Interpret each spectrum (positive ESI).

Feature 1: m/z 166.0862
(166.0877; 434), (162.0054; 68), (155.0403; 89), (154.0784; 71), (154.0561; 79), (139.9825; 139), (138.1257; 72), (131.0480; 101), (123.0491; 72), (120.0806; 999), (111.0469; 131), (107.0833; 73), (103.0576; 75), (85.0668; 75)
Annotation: C9H12NO2+; most likely C9H11NO2 as [M+H]+. No structure assigned. (p = 0.96). Retention 48 s.
Ranked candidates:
  Phenylalanine, NC(Cc1ccccc1)C(=O)O as [M+H]+ (0.18)
  Cinnamic acid, O=C(O)C=Cc1ccccc1 as [M+NH4]+ (0.04)
  other (0.78)
Peak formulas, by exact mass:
  120.0806 C8H10N+
  166.0877 C9H12NO2+ precursor

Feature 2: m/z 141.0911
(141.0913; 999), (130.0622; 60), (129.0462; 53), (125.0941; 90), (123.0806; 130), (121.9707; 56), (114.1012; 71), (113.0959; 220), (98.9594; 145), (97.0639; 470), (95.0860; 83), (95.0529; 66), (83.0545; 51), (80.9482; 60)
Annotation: Ion formula C8H13O2+; adduct and structure open. (p = 0.99). Retention 142 s.
Peak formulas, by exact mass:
  95.0860 C7H11+
  97.0639 C6H9O+
  113.0959 C7H13O+
  123.0806 C8H11O+
  141.0913 C8H13O2+ precursor

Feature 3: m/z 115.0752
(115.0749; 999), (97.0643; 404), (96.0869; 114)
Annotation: C6H11O2+; most likely C6H10O2 as [M+H]+. No structure assigned. (p = 0.93). Retention 151 s.
Ranked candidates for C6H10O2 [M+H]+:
  Gamma-Caprolactone, CCC1CCC(=O)O1 (0.11)
  other (0.89)
Peak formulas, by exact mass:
  97.0643 C6H9O+
  115.0749 C6H11O2+ precursor

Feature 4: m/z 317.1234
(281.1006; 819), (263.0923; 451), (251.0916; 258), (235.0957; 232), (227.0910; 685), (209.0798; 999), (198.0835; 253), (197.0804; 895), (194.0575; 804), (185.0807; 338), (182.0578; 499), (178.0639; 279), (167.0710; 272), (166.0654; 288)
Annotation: Ion formula C14H21O8+; adduct and structure open. Possibly formed in the source. (p = 1.00). Retention 164 s.
Peak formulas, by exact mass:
  167.0710 C9H11O3+
  182.0578 C9H10O4+•
  185.0807 C9H13O4+
  194.0575 C10H10O4+•
  197.0804 C10H13O4+
  209.0798 C11H13O4+
  227.0910 C11H15O5+
  235.0957 C13H15O4+
  251.0916 C13H15O5+
  263.0923 C14H15O5+
  281.1006 C14H17O6+

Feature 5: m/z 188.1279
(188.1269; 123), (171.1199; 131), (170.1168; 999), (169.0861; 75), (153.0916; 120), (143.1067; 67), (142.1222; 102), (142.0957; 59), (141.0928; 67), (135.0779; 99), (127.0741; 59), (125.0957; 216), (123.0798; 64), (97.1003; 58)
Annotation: C9H18NO3+; most likely C9H17NO3 as [M+H]+. No structure assigned. (p = 0.92). Retention 179 s.
Ranked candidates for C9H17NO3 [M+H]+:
  9-amino-9-oxononanoic acid, NC(=O)CCCCCCCC(=O)O (0.30)
  3-(2-amino-2-oxoethyl)-5-methylhexanoic acid, CC(C)CC(CC(N)=O)CC(=O)O (0.05)
  other (0.65)
Peak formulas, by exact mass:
  97.1003 C7H13+
  123.0798 C8H11O+
  125.0957 C8H13O+
  142.1222 C8H16NO+
  143.1067 C8H15O2+
  153.0916 C9H13O2+
  170.1168 C9H16NO2+
  188.1269 C9H18NO3+ precursor

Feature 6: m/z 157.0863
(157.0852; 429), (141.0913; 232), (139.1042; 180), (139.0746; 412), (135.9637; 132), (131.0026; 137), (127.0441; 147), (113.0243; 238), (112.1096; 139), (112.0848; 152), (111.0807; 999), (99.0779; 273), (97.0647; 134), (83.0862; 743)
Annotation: Ion formula C8H13O3+; adduct and structure open. (p = 1.00). Retention 182 s.
Peak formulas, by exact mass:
  83.0862 C6H11+
  97.0647 C6H9O+
  111.0807 C7H11O+
  113.0243 C5H5O3+
  139.0746 C8H11O2+
  157.0852 C8H13O3+ precursor

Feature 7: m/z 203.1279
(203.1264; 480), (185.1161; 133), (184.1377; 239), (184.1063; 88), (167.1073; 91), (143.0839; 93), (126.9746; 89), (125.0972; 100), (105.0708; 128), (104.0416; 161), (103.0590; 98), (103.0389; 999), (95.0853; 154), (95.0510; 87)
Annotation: Ion formula C10H19O4+; adduct and structure open. (p = 0.94). Retention 194 s.
Peak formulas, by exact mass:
  95.0853 C7H11+
  103.0389 C4H7O3+
  105.0708 C8H9+
  167.1073 C10H15O2+
  185.1161 C10H17O3+
  203.1264 C10H19O4+ precursor

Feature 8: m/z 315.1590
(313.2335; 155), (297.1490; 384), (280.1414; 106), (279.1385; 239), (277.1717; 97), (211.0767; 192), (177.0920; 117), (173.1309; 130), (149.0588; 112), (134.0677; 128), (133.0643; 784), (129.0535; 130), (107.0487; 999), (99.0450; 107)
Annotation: Ion formula C19H23O4+; adduct and structure open. (p = 0.97). Retention 213 s.
Peak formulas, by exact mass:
  99.0450 C5H7O2+
  107.0487 C7H7O+
  133.0643 C9H9O+
  149.0588 C9H9O2+
  177.0920 C11H13O2+
  211.0767 C14H11O2+
  279.1385 C19H19O2+
  297.1490 C19H21O3+

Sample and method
Listed for the study as a whole: Homo sapiens, environmental samples
Mass spectrometer: maXis
Preparation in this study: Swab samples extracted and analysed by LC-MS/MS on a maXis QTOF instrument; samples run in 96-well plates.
Material: house wall surface
Project: Amazon skin and environmental samples
Repository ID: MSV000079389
